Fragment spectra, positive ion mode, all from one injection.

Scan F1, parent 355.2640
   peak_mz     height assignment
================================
  355.2651        100 C24H35O2+ precursor
  353.2472         11
  255.1860          4
  247.1754          4
  227.1893          5
  213.1677         13
  173.1374          6
  159.1180         18  C12H15+
  157.1022          6  C12H13+
  147.1180         10  C11H15+
  145.1030          9  C11H13+
  143.0885          4
  133.1007          5  C10H13+
  131.0862          6  C10H11+
What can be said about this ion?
Composition C24H35O2+; not identified further. Observed at 4.7 min.

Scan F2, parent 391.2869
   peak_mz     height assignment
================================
  391.2860         19 C24H39O4+ precursor
  389.2719         19
  374.2801          9
  373.2756         52 C24H37O3+ loss of H2O
  371.2621         20
  356.2677         22
  355.2657        100 C24H35O2+ loss of 2 H2O
  353.2533         11
  337.2541         13 C24H33O+ loss of 3 H2O
  335.2368          5
  213.1665          7  C16H21+
  199.1516          7
  159.1216          6
  145.1039          5
Annotation?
Composition C24H39O4+; not identified further. Observed at 4.7 min.

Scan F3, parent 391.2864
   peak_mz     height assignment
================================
  391.2852         22 C24H39O4+ precursor
  389.2713         37
  374.2783         15
  373.2766         60 C24H37O3+ loss of H2O
  372.2639          8
  371.2592         33
  356.2692         21
  355.2649        100 C24H35O2+ loss of 2 H2O
  354.2536          7
  353.2504         20
  337.2514          7 C24H33O+ loss of 3 H2O
  213.1647          9  C16H21+
  159.1182         11  C12H15+
  147.1179          7  C11H15+
Identity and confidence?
Composition C24H39O4+; not identified further. Class: Steroids and steroid derivatives. Observed at 4.8 min.

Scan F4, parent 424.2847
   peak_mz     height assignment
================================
  408.2908         15
  407.2812         49
  405.2629         30
  389.2715         50
  373.2783         11
  371.2612         38
  369.2470         18
  355.2677         22
  353.2508         34
  310.2215         18
  309.2194         77 C17H29N2O3+
  197.1406         12
  196.1357        100 C11H18NO2+
  168.1402         49 C10H18NO+
Annotation?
Ion C22H38N3O5+, likely [M+H]+ of C22H37N3O5; structure open. Observed at 4.8 min.

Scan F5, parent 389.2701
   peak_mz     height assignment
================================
  389.2690        100 C24H37O4+ precursor
  387.2508          6
  373.2754         18
  372.2609         15
  371.2592         63 C24H35O3+ loss of H2O
  356.2723          5
  355.2641         21
  354.2529          8
  353.2491         33 C24H33O2+ loss of 2 H2O
  335.2379         12 C24H31O+ loss of 3 H2O
  245.1563          5 C16H21O2+
  227.1446          4 C16H19O+
  213.1649          4  C16H21+
  159.1180          5  C12H15+
What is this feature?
Composition C24H37O4+; not identified further. Observed at 4.8 min.

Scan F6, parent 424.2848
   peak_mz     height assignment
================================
  424.2848         20 C22H38N3O5+ precursor
  407.2789         19
  405.2646         17
  389.2692         26
  387.2581         14
  371.2598         35
  353.2482         24
  351.2314         10 C19H31N2O4+ loss of C3H7NO
  309.2180         53 C17H29N2O3+
  281.2247         10 C16H29N2O2+
  197.1362         14
  196.1351        100 C11H18NO2+
  168.1392         42 C10H18NO+
  116.0718         17 C5H10NO2+
Best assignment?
Ion C22H38N3O5+, likely [M+H]+ of C22H37N3O5; structure open. Observed at 4.8 min.

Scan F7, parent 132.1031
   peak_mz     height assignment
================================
  132.1030         80 C6H14NO2+ precursor
  113.9673          7
   86.0976        100 C5H12N+ loss of CH2O2
Identity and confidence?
Ion C6H14NO2+, likely [M+H]+ of C6H13NO2; structure open. Class: Carboxylic acids and derivatives. Observed at 4.9 min.
Candidates for C6H13NO2 [M+H]+, with the chance of each: Leucine, CC(C)CC(N)C(=O)O (15%); Isoleucine, CCC(C)C(N)C(=O)O (4%); something else (81%)

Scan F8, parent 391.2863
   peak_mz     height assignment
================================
  391.2852         12 C24H39O4+ precursor
  389.2705         46
  374.2802         19
  373.2754        100 C24H37O3+ loss of H2O
  372.2634          7
  371.2596         27
  356.2655         10
  355.2649         60 C24H35O2+ loss of 2 H2O
  353.2479         25
  247.1721          6 C16H23O2+
  207.1392          9 C13H19O2+
  159.1171          7  C12H15+
  147.1189          9  C11H15+
  119.0864          8   C9H11+
Which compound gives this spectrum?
Composition C24H39O4+; not identified further. Class: Steroids and steroid derivatives. Observed at 4.9 min.

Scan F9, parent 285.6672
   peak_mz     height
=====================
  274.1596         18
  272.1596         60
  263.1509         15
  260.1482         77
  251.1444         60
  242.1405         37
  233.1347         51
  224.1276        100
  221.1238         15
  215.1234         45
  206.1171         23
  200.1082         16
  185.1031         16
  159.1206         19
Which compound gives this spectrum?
No confident match or formula. Observed at 5.1 min.

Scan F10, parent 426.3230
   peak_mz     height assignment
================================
  426.3243         40 C24H44NO5+ precursor
  424.2602          7
  391.2878         17 C24H39O4+ loss of H2O + NH3
  374.2788         23
  373.2751         84 C24H37O3+ loss of 2 H2O + NH3
  371.2639          8
  356.2689         14
  355.2657        100 C24H35O2+ loss of H9NO3
  337.2549         18 C24H33O+ loss of H11NO4
  319.2391          9
  213.1658          8  C16H21+
  185.1351          8
  168.1442          7
  159.1186         13  C12H15+
What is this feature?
C24H40O5, [M+NH4]+: cholic acid or an isomer (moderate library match). CC(CCC(=O)O)C1CCC2C3C(O)CC4CC(O)CCC4(C)C3CC(O)C12C. Observed at 5.1 min.

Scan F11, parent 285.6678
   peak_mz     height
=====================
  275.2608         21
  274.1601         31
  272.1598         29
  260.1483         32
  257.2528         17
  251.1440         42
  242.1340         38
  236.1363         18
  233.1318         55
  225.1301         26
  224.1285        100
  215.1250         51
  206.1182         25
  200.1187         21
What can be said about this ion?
Unknown. Observed at 5.1 min.

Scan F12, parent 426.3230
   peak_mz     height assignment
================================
  426.3197         28 C24H44NO5+ precursor
  424.2693         10
  424.2369         11
  391.2874         14 C24H39O4+ loss of H2O + NH3
  389.2627         15
  374.2791         18
  373.2728         61 C24H37O3+ loss of 2 H2O + NH3
  371.2570         18
  356.2699         17
  355.2648        100 C24H35O2+ loss of H9NO3
  337.2608         19
  161.1346         11  C12H17+
  159.1176         14  C12H15+
  145.1030         10  C11H13+
What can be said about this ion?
[M+NH4]+ of C24H40O5: cholic acid, CC(CCC(=O)O)C1CCC2C3C(O)CC4CC(O)CCC4(C)C3CC(O)C12C, or an isomer much like it. Observed at 5.1 min.
Candidates for C24H40O5 [M+NH4]+, with the chance of each: Muricholic acid, CC(CCC(=O)O)C1CCC2C3C(O)C(O)C4CC(O)CCC4(C)C3CCC12C (30%); 1,3,12-Trihydroxycholan-24-oic acid, CC(CCC(=O)O)C1CCC2C3CCC4CC(O)CC(O)C4(C)C3CC(O)C12C (6%); CC(CCC(=O)O)C1CC(O)C2C3CCC4CC(O)CCC4(C)C3C(O)CC12C (6%); cholic acid, CC(CCC(=O)O)C1CCC2C3C(O)CC4CC(O)CCC4(C)C3CC(O)C12C (6%); 6a,12a-Dihydroxylithocholic acid, CC(CCC(=O)O)C1CCC2C3CC(O)C4CC(O)CCC4(C)C3CC(O)C12C (4%); something else (48%)

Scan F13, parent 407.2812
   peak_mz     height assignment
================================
  407.2807         50 C24H39O5+ precursor
  390.2775         18
  389.2714         93 C24H37O4+ loss of H2O
  372.2648         19
  371.2594         81 C24H35O3+ loss of 2 H2O
  354.2538         21
  353.2513        100 C24H33O2+ loss of 3 H2O
  335.2404         20 C24H31O+ loss of H8O4
  325.2556         15 C23H33O+ loss of CH6O4
  307.2442         23  C23H31+
  271.1713         10
  245.1553         13 C16H21O2+
  243.1398         15
  213.1664         15  C16H21+
Which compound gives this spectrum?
Tentative: 3-alpha-7-beta-12-keto (C24H38O5, [M+H]+), CC(CCC(=O)O)C1CCC2C3C(O)CC4CC(O)CCC4(C)C3CC(=O)C12C, or a close isomer. Observed at 5.2 min.

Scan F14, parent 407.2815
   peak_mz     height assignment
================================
  407.2843         44 C24H39O5+ precursor
  405.2693         15
  390.2744         19
  389.2755         80
  373.2759         43
  372.2641         27
  371.2592        100 C24H35O3+ loss of 2 H2O
  355.2637         24
  354.2537         25
  353.2495         94 C24H33O2+ loss of 3 H2O
  335.2415         35 C24H31O+ loss of H8O4
  221.1591         32
  213.1674         20
  185.1347         16  C14H17+
Identity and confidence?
Ion C24H39O5+, likely [M+H]+ of C24H38O5; structure open. Observed at 5.3 min.
Candidates for C24H38O5 [M+H]+, with the chance of each: 6alpha,7alpha-Dihydroxy-3-oxo-5beta-cholan-24-oic Acid, CC(CCC(=O)O)C1CCC2C3C(O)C(O)C4CC(=O)CCC4(C)C3CCC12C (4%); 3alpha,12beta-Dihydroxy-11-oxo-5beta-cholan-24-oic Acid, CC(CCC(=O)O)C1CCC2C3CCC4CC(O)CCC4(C)C3C(=O)C(O)C12C (4%); 3-alpha-7-beta-12-keto, CC(CCC(=O)O)C1CCC2C3C(O)CC4CC(O)CCC4(C)C3CC(=O)C12C (4%); CC(CCC(=O)O)C1CCC2C3C(O)CC4CC(O)CCC4(C)C3C(=O)CC12C (4%); something else (84%)

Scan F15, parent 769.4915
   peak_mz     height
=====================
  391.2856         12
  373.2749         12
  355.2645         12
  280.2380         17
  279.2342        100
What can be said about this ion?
No annotation. Observed at 5.4 min.

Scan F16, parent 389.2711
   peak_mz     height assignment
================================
  389.2708        100 C24H37O4+ precursor
  373.2732         14
  372.2643         12
  371.2591         53 C24H35O3+ loss of H2O
  355.2635         16
  354.2560         11
  353.2505         52 C24H33O2+ loss of 2 H2O
  343.2652         11 C23H35O2+ loss of CH2O2
  335.2396         18 C24H31O+ loss of 3 H2O
  211.1502          8  C16H19+
  159.1169          9  C12H15+
  147.1179          8  C11H15+
  145.1032          9  C11H13+
  133.1021          8  C10H13+
Identity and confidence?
Composition C24H37O4+; not identified further. Observed at 5.5 min.

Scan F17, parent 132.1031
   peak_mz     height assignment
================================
  132.1036        100 C6H14NO2+ precursor
  108.0123          8
   87.0988         14
   86.0960         60 C5H12N+ loss of CH2O2
   75.9685          7
Which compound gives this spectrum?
Ion C6H14NO2+, likely [M+H]+ of C6H13NO2; structure open. Class: Carboxylic acids and derivatives. Observed at 5.6 min.
Candidates for C6H13NO2 [M+H]+, with the chance of each: Leucine, CC(C)CC(N)C(=O)O (34%); something else (66%)

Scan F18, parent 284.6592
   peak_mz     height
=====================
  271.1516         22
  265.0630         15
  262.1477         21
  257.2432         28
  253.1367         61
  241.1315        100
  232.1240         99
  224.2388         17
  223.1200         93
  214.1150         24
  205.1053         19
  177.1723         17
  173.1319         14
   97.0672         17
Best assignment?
No confident match or formula. Observed at 5.6 min.

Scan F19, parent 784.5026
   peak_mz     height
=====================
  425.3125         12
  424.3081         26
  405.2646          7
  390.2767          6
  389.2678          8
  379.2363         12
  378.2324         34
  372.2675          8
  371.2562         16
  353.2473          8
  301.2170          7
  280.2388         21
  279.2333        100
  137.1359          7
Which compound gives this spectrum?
No annotation. Observed at 5.6 min.

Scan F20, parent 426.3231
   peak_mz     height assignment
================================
  426.3223         20 C24H44NO5+ precursor
  424.3078          6
  392.2880          4
  391.2867         13 C24H39O4+ loss of H2O + NH3
  389.2710          4
  374.2788         21
  373.2752        100 C24H37O3+ loss of 2 H2O + NH3
  371.2600         10
  356.2675          9
  355.2655         40 C24H35O2+ loss of H9NO3
  247.1707          4
  213.1661          3  C16H21+
  161.1340          4  C12H17+
What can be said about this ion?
Level 3: C24H40O5 | [M+NH4]+ | cholic acid or isomer | CC(CCC(=O)O)C1CCC2C3C(O)CC4CC(O)CCC4(C)C3CC(O)C12C. Observed at 5.6 min.

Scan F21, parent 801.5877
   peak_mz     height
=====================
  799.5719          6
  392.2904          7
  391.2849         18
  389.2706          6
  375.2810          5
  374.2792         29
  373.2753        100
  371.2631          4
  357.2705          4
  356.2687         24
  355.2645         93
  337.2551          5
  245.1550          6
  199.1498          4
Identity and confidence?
Unassigned. Observed at 5.7 min.

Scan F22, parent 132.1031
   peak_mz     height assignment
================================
  132.1027        100 C6H14NO2+ precursor
  118.0332          5
  105.0784          6
   87.1000          9
   86.0963         73 C5H12N+ loss of CH2O2
Best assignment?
Ion C6H14NO2+, likely [M+H]+ of C6H13NO2; structure open. Observed at 5.7 min.
Candidates for C6H13NO2 [M+H]+, with the chance of each: Leucine, CC(C)CC(N)C(=O)O (31%); something else (69%)

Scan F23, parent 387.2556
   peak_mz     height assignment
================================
  387.2543        100 C24H35O4+ precursor
  373.2720          4
  370.2485         11
  369.2447         49 C24H33O3+ loss of H2O
  355.2640          4
  351.2334          8 C24H31O2+ loss of 2 H2O
  333.2195          4
  327.2690          4
  312.2069          3
  311.2034         16 C21H27O2+ loss of C3H8O2
  210.1416          4
  183.1178          6  C14H15+
  173.0982          6 C12H13O+
  155.0875          4  C12H11+
What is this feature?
Composition C24H35O4+; not identified further. Observed at 5.8 min.

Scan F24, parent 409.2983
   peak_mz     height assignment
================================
  409.3005         10 C24H41O5+ precursor
  407.2782          7
  392.2886         11
  391.2864         38 C24H39O4+ loss of H2O
  374.2858          9
  373.2746         61 C24H37O3+ loss of 2 H2O
  357.2792         16
  356.2707         19
  355.2653        100 C24H35O2+ loss of 3 H2O
  327.2708         11 C23H35O+ loss of CH6O4
  201.1653          8  C15H21+
  161.0984          6
  133.1018          6  C10H13+
  119.0861          6   C9H11+
Best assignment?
Ion C24H41O5+, likely [M+H]+ of C24H40O5; structure open. Observed at 5.9 min.

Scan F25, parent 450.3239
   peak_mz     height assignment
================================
  450.3214         15 C26H44NO5+ precursor
  433.3123          7
  432.3126         27 C26H42NO4+ loss of H2O
  415.3094         27
  414.3023        100 C26H40NO3+ loss of 2 H2O
  340.2732          6
  339.2712         24 C24H35O+
  321.2593          6  C24H33+
  215.1821         18  C16H23+
  211.1500          7  C16H19+
  199.1513          6
  159.1173          7
  149.1356          8
  121.1038          8
Best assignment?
Level 3: C26H43NO5 | [M+H]+ | Glycoursodeoxycholic acid or isomer | CC(CCC(=O)NCC(=O)O)C1CCC2C3C(O)CC4CC(O)CCC4(C)C3CCC12C The isomer Glycohyodeoxycholic acid (CC(CCC(=O)NCC(=O)O)C1CCC2C3CC(O)C4CC(O)CCC4(C)C3CCC12C) fits about as well. Observed at 6.0 min.

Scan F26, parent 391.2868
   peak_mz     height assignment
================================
  391.2875         35 C24H39O4+ precursor
  389.2713         45
  374.2737         15
  373.2772        100 C24H37O3+ loss of H2O
  371.2588         38
  356.2676         28
  355.2645         99 C24H35O2+ loss of 2 H2O
  353.2517         29
  337.2484         15
  223.1483         14
  173.1357         14
  159.1186         26  C12H15+
  147.1169         28  C11H15+
   81.0707         18    C6H9+
Annotation?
Composition C24H39O4+; not identified further. Possibly formed in the source. Observed at 6.2 min.

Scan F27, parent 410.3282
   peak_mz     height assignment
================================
  391.2883         12
  376.2937          6
  375.2896         20 C24H39O3+ loss of H2O + NH3
  359.2810          8
  358.2842         26
  357.2784        100 C24H37O2+ loss of 2 H2O + NH3
  339.2766          9
  221.1581          6
  167.1086          8 C10H15O2+
  161.1342         12  C12H17+
  147.1190          8
  135.1166          7  C10H15+
  133.1009          8  C10H13+
  119.0883          6
Best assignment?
Ion C24H44NO4+, likely [M+NH4]+ of C24H40O4; structure open. Observed at 6.2 min.
Candidates for C24H40O4 [M+NH4]+, with the chance of each: Hyodeoxycholic acid, CC(CCC(=O)O)C1CCC2C3CC(O)C4CC(O)CCC4(C)C3CCC12C (7%); COC(=O)CC(C)C1CCC2C3C(O)CC4CC(O)CCC4(C)C3CCC12C (6%); ChenoDeoxyCholic acid, CC(CCC(=O)O)C1CCC2C3C(O)CC4CC(O)CCC4(C)C3CCC12C (5%); Deoxycholic acid, CC(CCC(=O)O)C1CCC2C3CCC4CC(O)CCC4(C)C3CC(O)C12C (5%); something else (77%)

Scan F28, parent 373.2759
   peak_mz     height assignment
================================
  373.2749         62 C24H37O3+ precursor
  357.2826         34
  356.2625         23
  355.2662        100 C24H35O2+ loss of H2O
  339.2677          9
  337.2552         26 C24H33O+ loss of 2 H2O
  323.2591         10 C20H35O3+ loss of C4H2
  309.2600         37 C23H33+ loss of CH2O2 + H2O
  199.1523         10
  185.1337         10  C14H17+
  149.1367         12
  145.1040         17
  133.1033          8
  119.0880          9
Which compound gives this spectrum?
Composition C24H37O3+; not identified further. Class: Steroids and steroid derivatives. Observed at 6.4 min.

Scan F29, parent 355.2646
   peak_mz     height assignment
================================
  355.2652        100 C24H35O2+ precursor
  337.2542          9 C24H33O+ loss of H2O
  289.2173          8 C19H29O2+ loss of C5H6
  287.2047          7
  227.1830          9
  213.1667         11
  195.1398          7 C12H19O2+
  173.1332          6  C13H17+
  161.1354          8
  159.1171         15  C12H15+
  157.1025          7  C12H13+
  135.1177          7  C10H15+
  133.1023         12  C10H13+
   81.0690          8    C6H9+
Best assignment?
Composition C24H35O2+; not identified further. Observed at 6.5 min.
Candidates for C24H38O4 [M+H-2H2O]+, with the chance of each: 7alpha-hydroxy-3-oxo-5beta-cholan-24-oate, CC(CCC(=O)O)C1CCC2C3C(O)CC4CC(=O)CCC4(C)C3CCC12C (21%); 3beta,6beta-Dihydroxychol-4-en-24-oic Acid, CC(CCC(=O)O)C1CCC2C3CC(O)C4=CC(O)CCC4(C)C3CCC12C (14%); 3beta,12alpha-Dihydroxychol-5-en-24-oic Acid, CC(CCC(=O)O)C1CCC2C3CC=C4CC(O)CCC4(C)C3CC(O)C12C (3%); something else (62%)

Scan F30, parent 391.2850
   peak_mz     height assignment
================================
  389.2624         23
  374.2790         30
  373.2744        100 C24H37O3+ loss of H2O
  372.2658         26
  371.2624         35
  356.2712         45
  355.2646         92 C24H35O2+ loss of 2 H2O
  337.2500         36
  309.2580         48 C23H33+ loss of CH6O4
  215.1850         27
  213.1677         25
  159.1179         46  C12H15+
  147.1158         34
   95.0859         20   C7H11+
What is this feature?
Composition C24H39O4+; not identified further. Observed at 6.5 min.

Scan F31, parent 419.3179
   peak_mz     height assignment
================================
  402.3092         20
  401.3075         85 C26H41O3+ loss of H2O
  384.2989         22
  383.2970        100 C26H39O2+ loss of 2 H2O
  371.2976         11
  355.2656         18 C24H35O2+ loss of C2H8O2
  337.2555         22 C24H33O+ loss of C2H10O3
  175.1508         10
  173.1346         13  C13H17+
  161.1348         16
  159.1191         23
  147.1186         14  C11H15+
  145.1025         12  C11H13+
  119.0869         10   C9H11+
What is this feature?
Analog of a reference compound (COC(=O)CCC(C)C1CCC2C3CC(=O)C4CC(O)CCC4(C)C3CCC12C); mass difference +14.0157, +CH2. Formula C26H42O4, [M+H]+. Treat the relationship as a lead only. Observed at 6.6 min.

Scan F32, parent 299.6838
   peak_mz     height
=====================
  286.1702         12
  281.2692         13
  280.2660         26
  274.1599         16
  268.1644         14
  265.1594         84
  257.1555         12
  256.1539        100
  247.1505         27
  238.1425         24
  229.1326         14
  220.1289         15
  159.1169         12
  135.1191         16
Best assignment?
No confident match or formula. Observed at 6.6 min.

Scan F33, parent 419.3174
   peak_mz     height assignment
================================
  402.3091         13
  401.3068         79 C26H41O3+ loss of H2O
  384.3002         17
  383.2960        100 C26H39O2+ loss of 2 H2O
  355.2640         17 C24H35O2+ loss of C2H8O2
  337.2529         27 C24H33O+ loss of C2H10O3
  175.1519         10
  173.1345         13  C13H17+
  161.1351         21
  159.1190         23  C12H15+
  147.1184         18  C11H15+
  135.1176         11  C10H15+
  133.1045         12
  119.0863         12   C9H11+
Annotation?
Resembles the [M+H-H2O]+ spectrum of Muricholic acid (CC(CCC(=O)O)C1CCC2C3C(O)C(O)C4CC(O)CCC4(C)C3CCC12C, m/z 391.2843); the precursor differs by +C2H4. Ion formula C26H43O4+. Treat the relationship as a lead only. Observed at 6.6 min.

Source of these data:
Sample origin: Mus musculus
Acquired on: maXis
Study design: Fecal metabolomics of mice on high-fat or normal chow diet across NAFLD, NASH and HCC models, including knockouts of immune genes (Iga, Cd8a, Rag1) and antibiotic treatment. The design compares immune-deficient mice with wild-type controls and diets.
Time: 11 months
Extract: ethanol-water (9:1)
Material: feces
Health: NASH, HCC, CD8KO
Treatment: high-fat diet
Strain: C57Bl/6
Antibiotics: none
Method: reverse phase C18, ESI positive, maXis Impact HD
Genotype: Cd8a knockout
Project: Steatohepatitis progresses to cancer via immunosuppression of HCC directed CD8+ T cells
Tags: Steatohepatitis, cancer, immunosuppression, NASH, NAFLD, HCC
